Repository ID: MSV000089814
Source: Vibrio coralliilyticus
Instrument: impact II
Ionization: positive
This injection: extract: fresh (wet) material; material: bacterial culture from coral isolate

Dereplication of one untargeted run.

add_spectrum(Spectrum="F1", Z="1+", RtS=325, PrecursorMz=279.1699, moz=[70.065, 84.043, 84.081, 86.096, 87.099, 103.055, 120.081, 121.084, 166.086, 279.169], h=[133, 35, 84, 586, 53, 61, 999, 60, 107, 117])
Diagnostic: 120.081 phenylalanine immonium, 86.096 leucine/isoleucine immonium. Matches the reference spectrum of H-Leu-Phe-OH. Formula C15H22N2O3, ion [M+H]+, structure c1ccccc1CC(NC(=O)C(N)CC(C)C)C(=O)O. Alternative with the same formula: H-Phe-Leu-OH (CC(C)CC(NC(=O)C(N)Cc1ccccc1)C(=O)O).

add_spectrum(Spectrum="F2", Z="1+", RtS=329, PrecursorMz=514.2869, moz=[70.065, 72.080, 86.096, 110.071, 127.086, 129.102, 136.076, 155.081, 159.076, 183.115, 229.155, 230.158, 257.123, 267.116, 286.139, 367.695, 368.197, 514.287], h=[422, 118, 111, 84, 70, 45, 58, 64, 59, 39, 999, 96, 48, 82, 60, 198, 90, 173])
Fragment formulas: 229.155 C11H21N2O3+, 86.096 C5H12N+, 72.080 C4H10N+, 70.065 C4H8N+. Likely formula C23H39N5O8 ([M+H]+, ion C23H40N5O8+). (p = 0.90)

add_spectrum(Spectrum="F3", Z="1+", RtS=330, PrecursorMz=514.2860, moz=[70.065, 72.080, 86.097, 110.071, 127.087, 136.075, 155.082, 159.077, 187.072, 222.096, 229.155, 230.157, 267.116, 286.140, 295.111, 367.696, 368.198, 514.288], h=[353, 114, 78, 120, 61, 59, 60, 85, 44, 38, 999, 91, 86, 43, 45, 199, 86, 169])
Peaks explained: 229.155 C11H21N2O3+, 110.071 C5H8N3+, 70.065 C4H8N+. Likely formula C23H39N5O8 ([M+H]+, ion C23H40N5O8+). Class: Polypeptides. (p = 0.91)

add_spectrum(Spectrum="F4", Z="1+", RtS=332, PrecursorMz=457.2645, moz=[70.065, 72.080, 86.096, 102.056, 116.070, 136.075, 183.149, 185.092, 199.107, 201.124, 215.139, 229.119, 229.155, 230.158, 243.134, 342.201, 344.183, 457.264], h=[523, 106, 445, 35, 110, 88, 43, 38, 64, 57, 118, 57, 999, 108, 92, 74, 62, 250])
Peaks explained: 229.155 C11H21N2O3+, 70.065 C4H8N+. Likely formula C21H36N4O7 ([M+H]+, ion C21H37N4O7+). (p = 0.97)

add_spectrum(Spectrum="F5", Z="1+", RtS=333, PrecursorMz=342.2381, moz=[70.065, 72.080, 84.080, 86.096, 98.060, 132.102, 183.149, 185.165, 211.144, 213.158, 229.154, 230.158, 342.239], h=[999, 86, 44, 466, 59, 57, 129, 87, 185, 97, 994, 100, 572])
Main product ions: 229.154 C11H21N2O3+, 70.065 C4H8N+. Neutral formula C17H31N3O4 ([M+H]+); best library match diprotin A, SMILES CCC(C)C(N)C(=O)N1CCCC1C(=O)NC(C(=O)O)C(C)CC. Regioisomers cannot be ruled out by MS2.

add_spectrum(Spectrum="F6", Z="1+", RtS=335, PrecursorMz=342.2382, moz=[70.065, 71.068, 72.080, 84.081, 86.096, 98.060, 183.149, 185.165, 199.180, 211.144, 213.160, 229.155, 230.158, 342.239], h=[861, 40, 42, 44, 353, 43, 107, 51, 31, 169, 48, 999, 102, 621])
Level 2: diprotin A | C17H31N3O4 | [M+H]+ | CCC(C)C(N)C(=O)N1CCCC1C(=O)NC(C(=O)O)C(C)CC Isomers are not excluded.

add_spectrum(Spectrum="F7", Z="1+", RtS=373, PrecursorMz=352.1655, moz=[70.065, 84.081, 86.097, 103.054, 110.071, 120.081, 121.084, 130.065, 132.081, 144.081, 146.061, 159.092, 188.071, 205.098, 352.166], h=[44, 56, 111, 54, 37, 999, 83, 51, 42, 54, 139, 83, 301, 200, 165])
Diagnostic: 120.081 phenylalanine immonium. [M+H]+, C20H21N3O3, c12ccccc1c(CC(NC(=O)C(N)Cc1ccccc1)C(=O)O)c[nH]2, H-phe-trp-oh [level 2]

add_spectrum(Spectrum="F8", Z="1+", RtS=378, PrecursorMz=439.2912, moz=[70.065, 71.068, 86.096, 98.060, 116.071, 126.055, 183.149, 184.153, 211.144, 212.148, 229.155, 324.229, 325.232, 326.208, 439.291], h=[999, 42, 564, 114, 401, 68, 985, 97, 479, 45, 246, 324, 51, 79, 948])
Assigned ions: 183.149 C10H19N2O+, 70.065 C4H8N+. Likely formula C22H38N4O5 ([M+H]+, ion C22H39N4O5+). Class: Polypeptides. (p = 0.96).
Possible structures for C22H38N4O5 [M+H]+ (probability): CC(C)CC(N)C(=O)N1CCCC1C(=O)N1CCCC1C(=O)NC(CC(C)C)C(=O)O, p=4% | CCC(C)C(NC(=O)C1CCCN1C(=O)C1CCCN1C(=O)C(N)CC(C)C)C(=O)O (in silico), p=4% | CCC(C)C(N)C(=O)N1CCCC1C(=O)N1CCCC1C(=O)NC(C(=O)O)C(C)CC (in silico), p=3% | CCC(C)C(N)C(=O)N1CCCC1C(=O)N1CCCC1C(=O)NC(CC(C)C)C(=O)O (in silico), p=3% | none of these, p=86%

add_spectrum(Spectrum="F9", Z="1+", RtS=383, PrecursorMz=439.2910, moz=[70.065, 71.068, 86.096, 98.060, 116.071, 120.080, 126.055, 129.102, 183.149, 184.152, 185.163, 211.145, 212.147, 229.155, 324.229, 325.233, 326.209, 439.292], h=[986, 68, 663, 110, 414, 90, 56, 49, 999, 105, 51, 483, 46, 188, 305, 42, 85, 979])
Fragments: 183.149 C10H19N2O+, 86.096 C5H12N+, 70.065 C4H8N+. Likely formula C22H38N4O5 ([M+H]+, ion C22H39N4O5+). Class: Polypeptides. (p = 0.96).
Possible structures for C22H38N4O5 [M+H]+ (probability): CC(C)CC(N)C(=O)N1CCCC1C(=O)N1CCCC1C(=O)NC(CC(C)C)C(=O)O, p=4% | CCC(C)C(NC(=O)C1CCCN1C(=O)C1CCCN1C(=O)C(N)CC(C)C)C(=O)O (in silico), p=4% | CCC(C)C(N)C(=O)N1CCCC1C(=O)N1CCCC1C(=O)NC(C(=O)O)C(C)CC (in silico), p=3% | CCC(C)C(N)C(=O)N1CCCC1C(=O)N1CCCC1C(=O)NC(CC(C)C)C(=O)O (in silico), p=3% | none of these, p=86%

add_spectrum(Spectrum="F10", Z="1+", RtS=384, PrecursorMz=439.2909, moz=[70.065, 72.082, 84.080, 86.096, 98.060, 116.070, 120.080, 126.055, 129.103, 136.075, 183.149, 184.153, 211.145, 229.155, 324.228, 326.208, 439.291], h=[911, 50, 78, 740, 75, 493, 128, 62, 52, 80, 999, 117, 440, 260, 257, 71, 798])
Main product ions: 183.149 C10H19N2O+, 70.065 C4H8N+. Likely formula C22H38N4O5 ([M+H]+, ion C22H39N4O5+). Class: Polypeptides. (p = 0.96).
Possible structures for C22H38N4O5 [M+H]+ (probability): CC(C)CC(N)C(=O)N1CCCC1C(=O)N1CCCC1C(=O)NC(CC(C)C)C(=O)O, p=4% | CCC(C)C(NC(=O)C1CCCN1C(=O)C1CCCN1C(=O)C(N)CC(C)C)C(=O)O (in silico), p=4% | CCC(C)C(N)C(=O)N1CCCC1C(=O)N1CCCC1C(=O)NC(C(=O)O)C(C)CC (in silico), p=3% | CCC(C)C(N)C(=O)N1CCCC1C(=O)N1CCCC1C(=O)NC(CC(C)C)C(=O)O (in silico), p=3% | none of these, p=86%

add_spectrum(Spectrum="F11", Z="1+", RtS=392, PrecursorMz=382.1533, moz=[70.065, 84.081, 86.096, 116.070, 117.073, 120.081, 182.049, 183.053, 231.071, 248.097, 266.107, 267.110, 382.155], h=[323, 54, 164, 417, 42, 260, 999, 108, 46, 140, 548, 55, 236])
Likely formula C16H23N5O4S ([M+H]+, ion C16H24N5O4S+). (p = 0.92).
Possible structures for C16H23N5O4S [M+H]+ (probability): CSc1nc(NCC=C(C)CO)c2ncn(C3CC(O)C(CO)O3)c2n1 (in silico), p=20% | none of these, p=80%

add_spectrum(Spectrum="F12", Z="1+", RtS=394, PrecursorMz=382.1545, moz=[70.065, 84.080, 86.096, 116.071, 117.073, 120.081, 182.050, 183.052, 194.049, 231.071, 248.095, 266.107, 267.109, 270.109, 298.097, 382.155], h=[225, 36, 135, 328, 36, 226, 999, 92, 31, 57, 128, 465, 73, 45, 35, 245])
Fragments: 266.107 C11H16N5OS+, 120.081 C8H10N+, 116.071 C5H10NO2+. Likely formula C16H23N5O4S ([M+H]+, ion C16H24N5O4S+). Class: Purine nucleosides. (p = 0.92).
Possible structures for C16H23N5O4S [M+H]+ (probability): CSc1nc(NCC=C(C)CO)c2ncn(C3CC(O)C(CO)O3)c2n1 (in silico), p=20% | none of these, p=80%

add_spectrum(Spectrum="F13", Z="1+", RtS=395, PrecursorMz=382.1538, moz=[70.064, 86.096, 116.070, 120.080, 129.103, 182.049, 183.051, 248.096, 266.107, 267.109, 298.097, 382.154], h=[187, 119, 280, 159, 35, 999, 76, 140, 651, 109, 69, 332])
Fragments: 266.107 C11H16N5OS+, 120.080 C8H10N+, 116.070 C5H10NO2+, 70.064 C4H8N+. Likely formula C16H23N5O4S ([M+H]+, ion C16H24N5O4S+). Class: Purine nucleosides. (p = 0.92).
Possible structures for C16H23N5O4S [M+H]+ (probability): CSc1nc(NCC=C(C)CO)c2ncn(C3CC(O)C(CO)O3)c2n1 (in silico), p=20% | none of these, p=80%

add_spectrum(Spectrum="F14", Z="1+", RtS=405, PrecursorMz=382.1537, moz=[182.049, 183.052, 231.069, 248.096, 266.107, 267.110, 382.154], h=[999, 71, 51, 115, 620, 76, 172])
Likely formula C16H23N5O4S ([M+H]+, ion C16H24N5O4S+). (p = 0.93).
Possible structures for C16H23N5O4S [M+H]+ (probability): CSc1nc(NCC=C(C)CO)c2ncn(C3CC(O)C(CO)O3)c2n1 (in silico), p=20% | none of these, p=80%

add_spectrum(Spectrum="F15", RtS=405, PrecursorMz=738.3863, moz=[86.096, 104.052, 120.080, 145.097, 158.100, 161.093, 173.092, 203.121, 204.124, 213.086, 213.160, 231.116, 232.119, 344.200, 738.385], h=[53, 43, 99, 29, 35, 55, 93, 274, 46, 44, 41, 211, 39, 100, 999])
Unassigned.

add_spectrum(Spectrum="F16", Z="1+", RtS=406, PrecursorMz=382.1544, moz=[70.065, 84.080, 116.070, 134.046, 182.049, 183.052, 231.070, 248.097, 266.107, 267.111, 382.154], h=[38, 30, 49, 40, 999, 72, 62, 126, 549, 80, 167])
Assigned ions: 266.107 C11H16N5OS+, 116.070 C5H10NO2+. Likely formula C16H23N5O4S ([M+H]+, ion C16H24N5O4S+). (p = 0.93).
Possible structures for C16H23N5O4S [M+H]+ (probability): CSc1nc(NCC=C(C)CO)c2ncn(C3CC(O)C(CO)O3)c2n1 (in silico), p=20% | none of these, p=80%

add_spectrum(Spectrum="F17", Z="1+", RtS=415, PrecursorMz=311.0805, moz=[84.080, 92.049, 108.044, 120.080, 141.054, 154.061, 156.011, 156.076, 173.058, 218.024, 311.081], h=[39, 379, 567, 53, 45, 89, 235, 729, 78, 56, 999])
Assigned ions: 156.076 C6H10N3O2+, 156.011 C6H6NO2S+, 108.044 C6H6NO+, 92.049 C6H6N+. C12H14N4O4S, seen as [M+H]+. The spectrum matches Sulfadimethoxine, COc1cc(NS(=O)(=O)c2ccc(N)cc2)nc(OC)n1 (MSI level 2). Alternative with the same formula: Sulfadoxine (COc1ncnc(NS(=O)(=O)c2ccc(N)cc2)c1OC).

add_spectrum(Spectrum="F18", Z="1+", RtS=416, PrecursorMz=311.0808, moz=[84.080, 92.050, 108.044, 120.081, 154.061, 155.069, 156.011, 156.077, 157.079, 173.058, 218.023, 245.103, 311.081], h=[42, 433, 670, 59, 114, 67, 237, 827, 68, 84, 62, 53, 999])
Assigned ions: 156.077 C6H10N3O2+, 108.044 C6H6NO+, 92.050 C6H6N+. [M+H]+, C12H14N4O4S, COc1cc(NS(=O)(=O)c2ccc(N)cc2)nc(OC)n1, Sulfadimethoxine [level 2] Alternative with the same formula: Sulfadoxine (COc1ncnc(NS(=O)(=O)c2ccc(N)cc2)c1OC).

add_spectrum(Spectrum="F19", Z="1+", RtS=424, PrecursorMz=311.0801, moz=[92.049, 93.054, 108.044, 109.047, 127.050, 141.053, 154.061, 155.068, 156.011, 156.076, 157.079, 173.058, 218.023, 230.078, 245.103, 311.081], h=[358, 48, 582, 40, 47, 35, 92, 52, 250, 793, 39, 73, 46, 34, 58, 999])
Assigned ions: 245.103 C12H13N4O2+, 156.076 C6H10N3O2+, 156.011 C6H6NO2S+, 154.061 C6H8N3O2+, 108.044 C6H6NO+, 92.049 C6H6N+. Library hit: Sulfadimethoxine; C12H14N4O4S; [M+H]+; COc1cc(NS(=O)(=O)c2ccc(N)cc2)nc(OC)n1. Ambiguous: Sulfadoxine (COc1ncnc(NS(=O)(=O)c2ccc(N)cc2)c1OC) fits too.

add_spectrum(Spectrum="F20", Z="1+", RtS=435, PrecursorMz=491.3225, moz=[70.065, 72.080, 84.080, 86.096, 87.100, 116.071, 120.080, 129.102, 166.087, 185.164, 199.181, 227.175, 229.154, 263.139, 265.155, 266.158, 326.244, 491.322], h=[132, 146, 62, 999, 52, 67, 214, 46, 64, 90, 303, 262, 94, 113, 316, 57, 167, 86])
Peaks explained: 265.155 C14H21N2O3+, 86.096 C5H12N+. Likely formula C26H42N4O5 ([M+H]+, ion C26H43N4O5+). Class: Polypeptides. (p = 0.99).
Possible structures for C26H42N4O5 [M+H]+ (probability): CC(C)CC(N)C(=O)NC(CC(C)C)C(=O)NC(C(=O)NC(Cc1ccccc1)C(=O)O)C(C)C, p=13% | CCC(C)C(NC(=O)C(N)CC(C)C)C(=O)NC(C(=O)NC(Cc1ccccc1)C(=O)O)C(C)C (in silico), p=3% | none of these, p=84%

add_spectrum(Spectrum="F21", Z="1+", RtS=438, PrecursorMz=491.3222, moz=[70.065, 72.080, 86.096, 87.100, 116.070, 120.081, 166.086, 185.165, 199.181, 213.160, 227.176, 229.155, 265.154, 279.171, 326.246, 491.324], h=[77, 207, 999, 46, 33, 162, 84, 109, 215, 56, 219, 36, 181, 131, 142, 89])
Assigned ions: 227.176 C12H23N2O2+, 199.181 C11H23N2O+, 86.096 C5H12N+, 72.080 C4H10N+. Likely formula C26H42N4O5 ([M+H]+, ion C26H43N4O5+). Class: Polypeptides. (p = 1.00).
Possible structures for C26H42N4O5 [M+H]+ (probability): CC(C)CC(N)C(=O)NC(CC(C)C)C(=O)NC(C(=O)NC(Cc1ccccc1)C(=O)O)C(C)C, p=13% | CCC(C)C(NC(=O)C(N)CC(C)C)C(=O)NC(C(=O)NC(Cc1ccccc1)C(=O)O)C(C)C (in silico), p=3% | none of these, p=84%

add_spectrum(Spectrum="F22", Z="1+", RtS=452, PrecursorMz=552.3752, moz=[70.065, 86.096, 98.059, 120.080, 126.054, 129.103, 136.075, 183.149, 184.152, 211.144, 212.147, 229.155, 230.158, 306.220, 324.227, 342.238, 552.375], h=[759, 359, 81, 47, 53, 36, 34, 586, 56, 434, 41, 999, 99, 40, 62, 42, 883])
Likely formula C28H49N5O6 ([M+H]+, ion C28H50N5O6+). Class: Carboxylic acids and derivatives. (p = 0.93).
Possible structures for C28H49N5O6 [M+H]+ (probability): CC(C)CC(N)C(=O)N1CCCC1C(=O)NC(CC(C)C)C(=O)N1CCCC1C(=O)NC(CC(C)C)C(=O)O, p=23% | CCC(C)C(N)C(=O)N1CCCC1C(=O)NC(C(=O)N1CCCC1C(=O)NC(C(=O)O)C(C)CC)C(C)CC (in silico), p=8% | none of these, p=69%

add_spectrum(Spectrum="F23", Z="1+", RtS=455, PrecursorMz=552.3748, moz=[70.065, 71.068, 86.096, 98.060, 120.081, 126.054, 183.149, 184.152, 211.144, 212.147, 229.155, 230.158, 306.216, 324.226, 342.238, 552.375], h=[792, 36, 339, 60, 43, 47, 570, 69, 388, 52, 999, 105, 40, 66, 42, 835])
Fragment formulas: 229.155 C11H21N2O3+, 183.149 C10H19N2O+, 70.065 C4H8N+. Likely formula C28H49N5O6 ([M+H]+, ion C28H50N5O6+). (p = 0.99).
Possible structures for C28H49N5O6 [M+H]+ (probability): CC(C)CC(N)C(=O)N1CCCC1C(=O)NC(CC(C)C)C(=O)N1CCCC1C(=O)NC(CC(C)C)C(=O)O, p=22% | CCC(C)C(N)C(=O)N1CCCC1C(=O)NC(C(=O)N1CCCC1C(=O)NC(C(=O)O)C(C)CC)C(C)CC (in silico), p=14% | none of these, p=64%

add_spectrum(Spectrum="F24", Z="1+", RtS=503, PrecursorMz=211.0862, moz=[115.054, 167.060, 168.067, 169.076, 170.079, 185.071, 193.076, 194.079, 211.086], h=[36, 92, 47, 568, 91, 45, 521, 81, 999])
Assigned ions: 193.076 C13H9N2+, 185.071 C11H9N2O+, 169.076 C11H9N2+, 167.060 C11H7N2+, 115.054 C9H7+. Best structure, with high confidence: 1-acetyl beta carboline, CC(=O)c1nccc2c1[nH]c1ccccc12 (C13H10N2O, [M+H]+). (p = 0.94).
Possible structures for C13H10N2O [M+H]+ (probability): 1-acetyl beta carboline, CC(=O)c1nccc2c1[nH]c1ccccc12, p=94% | none of these, p=6%

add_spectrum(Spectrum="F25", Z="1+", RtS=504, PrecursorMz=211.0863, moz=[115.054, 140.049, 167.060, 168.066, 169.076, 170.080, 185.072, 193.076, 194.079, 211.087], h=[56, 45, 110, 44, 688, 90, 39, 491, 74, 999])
Best structure, with high confidence: 1-acetyl beta carboline, CC(=O)c1nccc2c1[nH]c1ccccc12 (C13H10N2O, [M+H]+). (p = 0.94).
Possible structures for C13H10N2O [M+H]+ (probability): 1-acetyl beta carboline, CC(=O)c1nccc2c1[nH]c1ccccc12, p=94% | none of these, p=6%

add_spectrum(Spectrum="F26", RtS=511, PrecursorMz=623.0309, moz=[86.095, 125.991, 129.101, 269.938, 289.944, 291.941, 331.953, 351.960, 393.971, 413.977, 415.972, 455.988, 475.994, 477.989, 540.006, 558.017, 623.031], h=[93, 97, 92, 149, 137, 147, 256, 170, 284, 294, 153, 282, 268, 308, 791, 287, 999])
No confident match or formula.

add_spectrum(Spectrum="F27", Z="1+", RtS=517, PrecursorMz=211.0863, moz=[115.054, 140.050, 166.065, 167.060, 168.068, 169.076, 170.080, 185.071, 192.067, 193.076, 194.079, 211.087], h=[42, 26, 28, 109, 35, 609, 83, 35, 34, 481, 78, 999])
The precursor loses H2O (water) to 193.076, C2H2 (acetylene) to 185.071. [M+H]+, C13H10N2O, CC(=O)c1nccc2c1[nH]c1ccccc12, 1-acetyl beta carboline [level 2]

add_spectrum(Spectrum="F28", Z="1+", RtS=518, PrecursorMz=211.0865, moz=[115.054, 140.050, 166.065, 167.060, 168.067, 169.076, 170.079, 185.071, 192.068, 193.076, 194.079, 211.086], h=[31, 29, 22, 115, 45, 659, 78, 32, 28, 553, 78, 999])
Main product ions: 193.076 C13H9N2+, 185.071 C11H9N2O+, 169.076 C11H9N2+, 167.060 C11H7N2+. 1-acetyl beta carboline, C13H10N2O, [M+H]+, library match (level 2). SMILES CC(=O)c1nccc2c1[nH]c1ccccc12

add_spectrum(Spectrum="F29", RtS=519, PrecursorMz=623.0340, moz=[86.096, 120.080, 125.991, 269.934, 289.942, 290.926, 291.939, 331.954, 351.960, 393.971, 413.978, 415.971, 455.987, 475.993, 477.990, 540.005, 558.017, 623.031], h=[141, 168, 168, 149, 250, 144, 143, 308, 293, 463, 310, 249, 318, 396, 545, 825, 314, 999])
No annotation.
